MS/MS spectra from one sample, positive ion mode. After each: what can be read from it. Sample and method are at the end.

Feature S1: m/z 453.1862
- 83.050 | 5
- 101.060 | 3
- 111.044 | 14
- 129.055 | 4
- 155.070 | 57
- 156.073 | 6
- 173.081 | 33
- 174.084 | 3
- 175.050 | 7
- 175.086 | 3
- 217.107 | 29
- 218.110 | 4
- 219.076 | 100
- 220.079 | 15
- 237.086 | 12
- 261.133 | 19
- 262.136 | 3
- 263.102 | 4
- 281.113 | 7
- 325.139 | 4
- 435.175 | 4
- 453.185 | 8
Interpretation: No confident match or formula. Retention time: 4.0 min.

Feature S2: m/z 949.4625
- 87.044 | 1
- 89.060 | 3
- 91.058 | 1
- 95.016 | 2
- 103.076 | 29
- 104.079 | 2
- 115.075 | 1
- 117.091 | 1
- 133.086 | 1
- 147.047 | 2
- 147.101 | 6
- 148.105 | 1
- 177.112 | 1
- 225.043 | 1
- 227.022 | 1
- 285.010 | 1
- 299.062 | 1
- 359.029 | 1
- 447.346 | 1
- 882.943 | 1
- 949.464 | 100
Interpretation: Not annotated. Retention time: 9.1 min.

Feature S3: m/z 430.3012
- 87.045 | 4
- 87.082 | 3
- 89.060 | 40 <C4H9O2+>
- 103.076 | 100 <C5H11O2+>
- 104.079 | 6
- 117.091 | 76 <C6H13O2+>
- 118.096 | 6
- 123.092 | 15
- 131.108 | 3
- 133.086 | 18
- 134.091 | 3
- 147.101 | 36 <C7H15O3+>
- 148.107 | 3
- 149.071 | 11
- 155.070 | 9
- 161.117 | 21 <C8H17O3+>
- 167.083 | 3
- 177.112 | 6 <C8H17O4+>
- 207.116 | 6 <C16H15+>
- 404.231 | 2
- 413.275 | 6 <C19H41O9+ (NH3 lost)>
- 430.302 | 20 <precursor>
Interpretation: C19H44NO9+; most likely C19H40O9 as [M+NH4]+. No structure assigned. Class: Organooxygen compounds. Confidence 0.99. Retention time: 3.1 min.
Chance of each structure for C19H40O9 [M+NH4]+: CCOCCOCCOCCOCCOCCOCCOCCOCCOC (in silico) (0.12); none of these (0.88)

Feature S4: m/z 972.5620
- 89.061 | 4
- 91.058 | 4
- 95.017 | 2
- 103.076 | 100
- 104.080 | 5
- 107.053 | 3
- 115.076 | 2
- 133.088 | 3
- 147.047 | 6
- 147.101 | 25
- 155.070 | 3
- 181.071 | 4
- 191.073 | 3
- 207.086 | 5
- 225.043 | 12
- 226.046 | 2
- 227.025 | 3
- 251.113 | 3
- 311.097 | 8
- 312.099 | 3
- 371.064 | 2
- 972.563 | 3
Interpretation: Unknown. Retention time: 8.0 min.

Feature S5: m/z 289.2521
- 81.070 | 28 <C6H9+>
- 95.086 | 25 <C7H11+>
- 107.086 | 16 <C8H11+>
- 109.101 | 33 <C8H13+>
- 119.086 | 40 <C9H11+>
- 121.101 | 17 <C9H13+>
- 123.117 | 19 <C9H15+>
- 133.101 | 13
- 135.117 | 13 <C10H15+>
- 137.132 | 14 <C10H17+>
- 139.112 | 13 <C9H15O+>
- 147.117 | 15 <C11H15+>
- 149.132 | 14 <C11H17+>
- 161.132 | 15 <C12H17+>
- 163.148 | 17 <C12H19+>
- 175.148 | 12 <C13H19+>
- 187.148 | 15 <C14H19+>
- 201.164 | 13 <C15H21+ (C5H12O lost)>
- 215.179 | 23 <C16H23+ (C4H10O lost)>
- 271.242 | 91 <C20H31+ (H2O lost)>
- 272.245 | 26
- 289.252 | 100 <precursor>
Interpretation: The ion is C20H33O+. Confidence 1.00. Retention time: 8.5 min.

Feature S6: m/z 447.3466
- 83.087 | 5 <C6H11+>
- 89.060 | 42
- 103.076 | 54 <C5H11O2+>
- 111.045 | 6 <C6H7O2+>
- 123.082 | 8 <C8H11O+>
- 123.093 | 7
- 129.091 | 100 <C7H13O2+>
- 133.088 | 32
- 147.102 | 13 <C7H15O3+>
- 149.025 | 8
- 149.072 | 7
- 155.072 | 38
- 173.083 | 9
- 217.110 | 7
- 219.176 | 7 <C15H23O+>
- 285.014 | 12
- 297.245 | 7 <C18H33O3+>
- 310.220 | 10
- 316.153 | 7
- 348.817 | 7
- 366.286 | 22
- 419.186 | 11
Interpretation: The ion is C28H47O4+. Confidence 0.91. Retention time: 6.3 min.

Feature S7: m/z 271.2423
- 81.071 | 10 <C6H9+>
- 95.086 | 21 <C7H11+>
- 107.086 | 11 <C8H11+>
- 109.103 | 14 <C8H13+>
- 119.086 | 12 <C9H11+>
- 121.103 | 12
- 123.117 | 7 <C9H15+>
- 133.101 | 9
- 135.119 | 8
- 145.101 | 7 <C11H13+>
- 147.117 | 9 <C11H15+>
- 149.132 | 8 <C11H17+>
- 159.117 | 10 <C12H15+>
- 161.132 | 9 <C12H17+>
- 163.148 | 11 <C12H19+>
- 175.148 | 7 <C13H19+ (C7H12 lost)>
- 177.164 | 7 <C13H21+ (C7H10 lost)>
- 187.148 | 22 <C14H19+ (C6H12 lost)>
- 189.164 | 13 <C14H21+ (C6H10 lost)>
- 201.164 | 11 <C15H21+ (C5H10 lost)>
- 215.179 | 19 <C16H23+ (C4H8 lost)>
- 271.242 | 100 <precursor>
Interpretation: The ion is C20H31+. Confidence 1.00. Retention time: 8.3 min.

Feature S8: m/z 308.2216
- 100.076 | 2
- 101.060 | 3
- 114.092 | 47 <C6H12NO+>
- 115.095 | 3
- 121.065 | 3
- 137.060 | 55 <C8H9O2+>
- 138.063 | 5
- 149.071 | 8
- 151.075 | 6 <C9H11O2+>
- 151.112 | 6 <C10H15O+>
- 155.070 | 2
- 173.081 | 2
- 175.050 | 9
- 189.102 | 2
- 191.117 | 3
- 193.061 | 7
- 193.122 | 90 <C12H17O2+>
- 194.126 | 13
- 205.102 | 4
- 207.113 | 2
- 251.102 | 18
- 308.221 | 100 <precursor>
Interpretation: C18H30NO3+; most likely C18H29NO3 as [M+H]+. No structure assigned. Confidence 0.95. Retention time: 3.3 min.

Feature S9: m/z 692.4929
- 85.102 | 22 <C6H13+>
- 87.045 | 22 <C4H7O2+>
- 89.060 | 100 <C4H9O2+>
- 90.063 | 5
- 95.016 | 6
- 103.076 | 59 <C5H11O2+>
- 121.065 | 17 <C8H9O+>
- 131.070 | 8 <C6H11O3+>
- 133.086 | 68
- 147.047 | 5
- 147.081 | 10 <C10H11O+>
- 147.101 | 12 <C7H15O3+>
- 149.096 | 5 <C10H13O+>
- 155.070 | 12
- 165.091 | 10 <C10H13O2+>
- 177.112 | 21 <C8H17O4+>
- 261.221 | 18 <C18H29O+>
- 305.247 | 23 <C20H33O2+>
- 306.251 | 6
- 349.273 | 5 <C22H37O3+>
- 675.467 | 7 <C36H67O11+ (NH3 lost)>
- 692.491 | 5 <precursor>
Interpretation: C36H70NO11+; most likely C36H66O11 as [M+NH4]+. No structure assigned. Class: Phenol ethers. Confidence 0.98. Retention time: 7.0 min.

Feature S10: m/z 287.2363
- 81.070 | 3 <C6H9+>
- 95.086 | 3 <C7H11+>
- 107.086 | 2 <C8H11+>
- 109.101 | 3 <C8H13+>
- 119.087 | 2 <C9H11+>
- 121.101 | 2 <C9H13+>
- 123.117 | 2 <C9H15+>
- 133.103 | 2
- 135.080 | 25 <C9H11O+>
- 135.117 | 2 <C10H15+>
- 136.085 | 3
- 145.101 | 2 <C11H13+>
- 147.117 | 2 <C11H15+>
- 159.117 | 2 <C12H15+>
- 161.132 | 2 <C12H17+>
- 173.132 | 2 <C13H17+>
- 213.164 | 2 <C16H21+ (C4H10O lost)>
- 227.179 | 2 <C17H23+ (C3H8O lost)>
- 231.174 | 2 <C16H23O+ (C4H8 lost)>
- 269.226 | 8 <C20H29+ (H2O lost)>
- 270.229 | 2
- 287.236 | 100 <precursor>
Interpretation: The ion is C20H31O+. Confidence 1.00. Retention time: 7.9 min.

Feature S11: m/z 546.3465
- 87.045 | 8 <C4H7O2+>
- 89.061 | 29 <C4H9O2+>
- 101.060 | 9 <C5H9O2+>
- 103.076 | 100 <C5H11O2+>
- 104.080 | 6
- 107.072 | 3
- 117.093 | 5 <C6H13O2+>
- 127.077 | 3
- 133.086 | 13
- 147.104 | 24
- 149.071 | 16
- 177.114 | 4
- 193.097 | 10
- 237.087 | 5
- 255.134 | 6
- 447.356 | 3
Interpretation: The ion is C24H52NO12+. Confidence 0.96. Retention time: 3.9 min.

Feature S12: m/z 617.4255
- 85.102 | 22 <C6H13+>
- 87.045 | 20 <C4H7O2+>
- 89.060 | 100 <C4H9O2+>
- 90.063 | 5
- 93.070 | 3
- 103.076 | 6 <C5H11O2+>
- 121.065 | 24 <C8H9O+>
- 131.070 | 5 <C6H11O3+>
- 133.086 | 63
- 134.089 | 5
- 135.080 | 4
- 147.080 | 10 <C10H11O+>
- 149.096 | 5 <C10H13O+>
- 163.112 | 4
- 165.091 | 12 <C10H13O2+>
- 177.112 | 13 <C8H17O4+>
- 209.117 | 4 <C12H17O3+>
- 247.205 | 23 <C17H27O+>
- 248.209 | 5
- 273.221 | 3
- 291.231 | 26 <C19H31O2+>
- 292.235 | 6
Interpretation: Nonoxynol-9, CCCCCCCCCc1ccc(OCCOCCOCCOCCOCCOCCOCCOCCOCCO)cc1 or a close isomer (C33H60O10, [M+H]+). Class: Phenol ethers. Confidence 0.90. Retention time: 6.7 min.
Chance of each structure for C33H60O10 [M+H]+: Nonoxynol-9, CCCCCCCCCc1ccc(OCCOCCOCCOCCOCCOCCOCCOCCOCCO)cc1 (0.38); CCC(C)CC(C)(CC)c1ccc(OCCOCCOCCOCCOCCOCCOCCOCCOCCO)cc1 (0.13); CCC(C)CCC(CC)c1ccc(OCCOCCOCCOCCOCCOCCOCCOCCOCCO)cc1 (0.09); CCCCCCC(C)(C)c1ccc(OCCOCCOCCOCCOCCOCCOCCOCCOCCO)cc1 (0.06); none of these (0.34)

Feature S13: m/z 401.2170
- 83.050 | 6 <C5H7O+>
- 101.060 | 24 <C5H9O2+>
- 103.076 | 4 <C5H11O2+>
- 111.044 | 50 <C6H7O2+>
- 112.048 | 3
- 129.055 | 70 <C6H9O3+>
- 130.058 | 5
- 131.085 | 2
- 147.065 | 44 <C6H11O4+>
- 148.068 | 3
- 155.070 | 2
- 183.101 | 59 <C10H15O3+>
- 184.105 | 7
- 201.112 | 100 <C10H17O4+>
- 202.115 | 13
- 255.159 | 25 <C14H23O4+>
- 256.162 | 5
- 401.216 | 15 <precursor>
Interpretation: The ion is C20H33O8+. Class: Carboxylic acids and derivatives. Confidence 1.00. Retention time: 5.4 min.

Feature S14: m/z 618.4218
- 85.102 | 44 <C6H13+>
- 87.044 | 22 <C4H7O2+>
- 89.060 | 100 <C4H9O2+>
- 103.076 | 22 <C5H11O2+>
- 117.055 | 7 <C5H9O3+>
- 121.065 | 42 <C8H9O+>
- 131.070 | 8 <C6H11O3+>
- 133.086 | 77
- 147.080 | 17 <C10H11O+>
- 149.096 | 8 <C10H13O+>
- 165.091 | 31 <C10H13O2+>
- 177.112 | 23 <C8H17O4+>
- 205.107 | 19 <C9H17O5+>
- 209.117 | 12 <C12H17O3+>
- 247.205 | 46 <C17H27O+>
- 248.209 | 9
- 291.231 | 57 <C19H31O2+>
- 292.235 | 15
- 335.257 | 9 <C21H35O3+>
- 447.258 | 15 <C22H39O9+>
- 573.399 | 12 <C31H57O9+ (CH3NO lost)>
- 618.420 | 45 <precursor>
Interpretation: C32H60NO10+; most likely C32H56O10 as [M+NH4]+. No structure assigned. Confidence 0.98. Retention time: 7.3 min.
Chance of each structure for C32H56O10 [M+NH4]+: CCCCCCCCCc1ccc(OCCOCCOCCOCCOCCOCCOCCOCCC(=O)O)cc1 (0.30); CCCCCCCCCc1ccc(OCCOCCOCCOCCOCCOCCOCCOCC(=O)OC)cc1 (0.03); none of these (0.67)

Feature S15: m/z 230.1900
- 83.086 | 3 <C6H11+>
- 123.092 | 3
- 148.112 | 40 <C10H14N+ (C6H10 lost)>
- 149.071 | 3
- 149.116 | 5
- 150.091 | 1
- 230.190 | 100 <precursor>
Interpretation: The ion is C16H24N+. Confidence 0.96. Retention time: 3.0 min.

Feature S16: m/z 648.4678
- 83.050 | 6 <C5H7O+>
- 85.102 | 23 <C6H13+>
- 87.044 | 19 <C4H7O2+>
- 89.060 | 100
- 103.076 | 38 <C5H11O2+>
- 111.044 | 19 <C6H7O2+>
- 121.065 | 20 <C8H9O+>
- 131.070 | 8 <C6H11O3+>
- 133.086 | 73
- 147.080 | 10 <C10H11O+>
- 147.101 | 8 <C7H15O3+>
- 155.070 | 94
- 156.074 | 6
- 165.091 | 13 <C10H13O2+>
- 173.081 | 27 <C8H13O4+>
- 177.112 | 23
- 208.101 | 10
- 217.107 | 29 <C10H17O5+>
- 261.221 | 20 <C18H29O+>
- 305.247 | 29 <C20H33O2+>
- 306.250 | 6
- 631.440 | 10 <C34H63O10+ (NH3 lost)>
Interpretation: C34H66NO10+; most likely C34H62O10 as [M+NH4]+. No structure assigned. Confidence 0.99. Retention time: 7.0 min.

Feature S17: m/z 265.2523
- 79.056 | 9 <C6H7+>
- 81.070 | 42 <C6H9+>
- 83.086 | 48 <C6H11+>
- 93.070 | 17 <C7H9+>
- 95.086 | 57 <C7H11+>
- 97.065 | 11 <C6H9O+>
- 97.102 | 41 <C7H13+>
- 107.086 | 20 <C8H11+>
- 109.101 | 35 <C8H13+>
- 111.081 | 7 <C7H11O+>
- 111.117 | 19 <C8H15+>
- 121.101 | 35 <C9H13+>
- 123.117 | 16 <C9H15+>
- 135.117 | 40 <C10H15+>
- 137.132 | 9 <C10H17+>
- 149.132 | 26 <C11H17+>
- 163.148 | 17 <C12H19+>
- 177.166 | 10
- 191.179 | 8 <C14H23+ (C4H10O lost)>
- 247.242 | 55 <C18H31+ (H2O lost)>
- 248.245 | 14
- 265.252 | 100 <precursor>
Interpretation: The ion is C18H33O+. Class: Fatty Acyls. Confidence 1.00. Retention time: 6.9 min.

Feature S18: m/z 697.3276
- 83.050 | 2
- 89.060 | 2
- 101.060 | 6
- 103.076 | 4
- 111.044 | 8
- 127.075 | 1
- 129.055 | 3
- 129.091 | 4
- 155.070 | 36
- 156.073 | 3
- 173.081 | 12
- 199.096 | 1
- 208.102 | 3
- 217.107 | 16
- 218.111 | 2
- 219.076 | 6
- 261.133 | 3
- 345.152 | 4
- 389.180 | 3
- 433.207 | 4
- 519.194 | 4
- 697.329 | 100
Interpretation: Unknown. Retention time: 6.1 min.

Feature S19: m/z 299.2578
- 81.070 | 75 <C6H9+>
- 83.086 | 93 <C6H11+>
- 85.102 | 21 <C6H13+>
- 95.086 | 88 <C7H11+>
- 97.102 | 100 <C7H13+>
- 99.081 | 52 <C6H11O+>
- 109.101 | 75 <C8H13+>
- 111.117 | 48 <C8H15+>
- 121.103 | 22
- 123.117 | 33 <C9H15+>
- 133.101 | 76
- 135.117 | 23 <C10H15+>
- 147.117 | 31 <C11H15+>
- 149.135 | 24
- 161.132 | 21 <C12H17+>
- 163.150 | 20
- 173.132 | 74
- 245.226 | 26 <C18H29+ (3 H2O lost)>
- 253.252 | 19 <C17H33O+ (CH2O2 lost)>
- 255.210 | 21
- 263.237 | 32 <C18H31O+ (2 H2O lost)>
- 299.257 | 71 <precursor>
Interpretation: The ion is C18H35O3+. Confidence 1.00. Retention time: 7.0 min.

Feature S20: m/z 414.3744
- 103.076 | 5
- 119.086 | 3 <C9H11+>
- 121.065 | 8 <C8H9O+>
- 122.070 | 1
- 133.066 | 1
- 147.101 | 1
- 155.072 | 1
- 175.114 | 1
- 177.127 | 17 <C12H17O+>
- 178.130 | 3
- 182.193 | 2
- 219.178 | 1
- 225.047 | 1
- 233.158 | 1
- 233.190 | 28 <C16H25O+>
- 234.193 | 6
- 332.294 | 4 <C22H38NO+ (C6H10 lost)>
- 333.304 | 1
- 414.373 | 100 <precursor>
Interpretation: C28H48NO+; most likely C28H47NO as [M+H]+. No structure assigned. Class: Benzene and substituted derivatives. Confidence 0.97. Retention time: 5.9 min.
Chance of each structure for C28H47NO [M+H]+: CC(C)(C)c1cc(CCN(C2CCCCC2)C2CCCCC2)cc(C(C)(C)C)c1O (in silico) (0.20); none of these (0.80)

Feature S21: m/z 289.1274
- 83.051 | 2
- 89.060 | 4
- 99.044 | 100 <C5H7O2+>
- 100.049 | 6
- 101.060 | 5 <C5H9O2+>
- 103.077 | 5 <C5H11O2+>
- 111.044 | 8 <C6H7O2+>
- 129.055 | 4
- 155.072 | 13
- 161.081 | 4 <C7H13O4+>
- 173.081 | 36 <C8H13O4+>
- 174.085 | 4
- 179.000 | 10
- 191.082 | 3
- 208.136 | 2
- 209.096 | 2
- 271.031 | 3
Interpretation: C13H21O7+; most likely C13H20O7 as [M+H]+. No structure assigned. Confidence 0.94. Retention time: 3.2 min.

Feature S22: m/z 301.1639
- 83.050 | 11 <C5H7O+>
- 89.024 | 17 <C3H5O3+>
- 101.060 | 12 <C5H9O2+>
- 111.044 | 72 <C6H7O2+>
- 121.101 | 24 <C9H13+>
- 129.055 | 17 <C6H9O3+>
- 131.085 | 11 <C10H11+>
- 133.101 | 15
- 149.096 | 100 <C10H13O+>
- 150.099 | 15
- 151.112 | 16 <C10H15O+>
- 155.070 | 48
- 173.081 | 78 <C8H13O4+>
- 174.084 | 7
- 177.091 | 21
- 193.122 | 9 <C12H17O2+>
- 195.101 | 18 <C11H15O3+>
- 217.107 | 11 <C10H17O5+ (C5H8O lost)>
- 221.117 | 11 <C13H17O3+ (C2H8O3 lost)>
- 239.128 | 16 <C13H19O4+ (C2H6O2 lost)>
- 283.154 | 36 <C15H23O5+ (H2O lost)>
- 301.164 | 86 <precursor>
Interpretation: Ion formula probably C15H25O6+. Confidence 0.60. Retention time: 3.5 min.

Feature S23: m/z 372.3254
- 83.049 | 1
- 83.086 | 2 <C6H11+>
- 111.044 | 2
- 123.081 | 4 <C8H11O+>
- 124.084 | 2
- 133.065 | 1 <C9H9O+>
- 135.080 | 26 <C9H11O+>
- 136.084 | 3
- 155.070 | 6
- 173.081 | 3
- 175.086 | 1
- 177.126 | 1
- 182.190 | 5 <C12H24N+>
- 191.143 | 34 <C13H19O+>
- 192.146 | 6
- 193.097 | 3
- 194.101 | 2
- 290.247 | 8 <C19H32NO+ (C6H10 lost)>
- 291.251 | 2
- 315.170 | 1
- 316.174 | 3
- 372.326 | 100 <precursor>
Interpretation: C25H42NO+; most likely C25H41NO as [M+H]+. No structure assigned. Confidence 0.90. Retention time: 5.2 min.

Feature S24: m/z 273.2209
- 81.070 | 2 <C6H9+>
- 95.087 | 2 <C7H11+>
- 97.065 | 12 <C6H9O+>
- 107.086 | 2 <C8H11+>
- 109.103 | 3 <C8H13+>
- 111.081 | 8 <C7H11O+>
- 121.101 | 2 <C9H13+>
- 123.080 | 3 <C8H11O+>
- 133.101 | 1
- 135.082 | 2
- 145.101 | 3 <C11H13+>
- 149.096 | 4 <C10H13O+>
- 149.134 | 2
- 163.111 | 3 <C11H15O+>
- 177.164 | 2 <C13H21+ (C6H8O lost)>
- 189.127 | 1 <C13H17O+ (C6H12 lost)>
- 189.164 | 3 <C14H21+ (C5H8O lost)>
- 201.163 | 8 <C15H21+ (C4H8O lost)>
- 202.167 | 2
- 255.211 | 2 <C19H27+ (H2O lost)>
- 258.198 | 1
- 273.221 | 100 <precursor>
Interpretation: C19H29O+; most likely C19H28O as [M+H]+. No structure assigned. Confidence 0.91. Retention time: 7.9 min.

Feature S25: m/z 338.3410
- 81.070 | 13 <C6H9+>
- 83.086 | 22 <C6H11+>
- 85.102 | 7 <C6H13+>
- 93.070 | 5 <C7H9+>
- 95.086 | 14 <C7H11+>
- 97.065 | 6 <C6H9O+>
- 97.102 | 22 <C7H13+>
- 100.076 | 25 <C5H10NO+>
- 107.086 | 6 <C8H11+>
- 109.101 | 10 <C8H13+>
- 111.081 | 6 <C7H11O+>
- 111.117 | 10 <C8H15+>
- 114.092 | 8 <C6H12NO+>
- 121.101 | 9 <C9H13+>
- 125.096 | 5 <C8H13O+>
- 128.107 | 6 <C7H14NO+>
- 135.117 | 12 <C10H15+>
- 142.122 | 6 <C8H16NO+>
- 149.132 | 8 <C11H17+>
- 303.304 | 12 <C22H39+ (H2O + NH3 lost)>
- 321.315 | 15 <C22H41O+ (NH3 lost)>
- 338.341 | 100 <precursor>
Interpretation: C22H44NO+; most likely C22H43NO as [M+H]+. No structure assigned. Confidence 0.96. Retention time: 9.2 min.

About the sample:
Organism or sample type: Homo sapiens
MS platform: Q Exactive
Study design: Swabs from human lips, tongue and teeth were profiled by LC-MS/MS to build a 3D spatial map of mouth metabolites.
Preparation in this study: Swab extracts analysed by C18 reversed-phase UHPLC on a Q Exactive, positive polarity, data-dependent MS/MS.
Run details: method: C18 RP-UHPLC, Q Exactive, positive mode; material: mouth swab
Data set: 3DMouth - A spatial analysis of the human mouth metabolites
Tags: Human, Swab, Mouth, Teeth
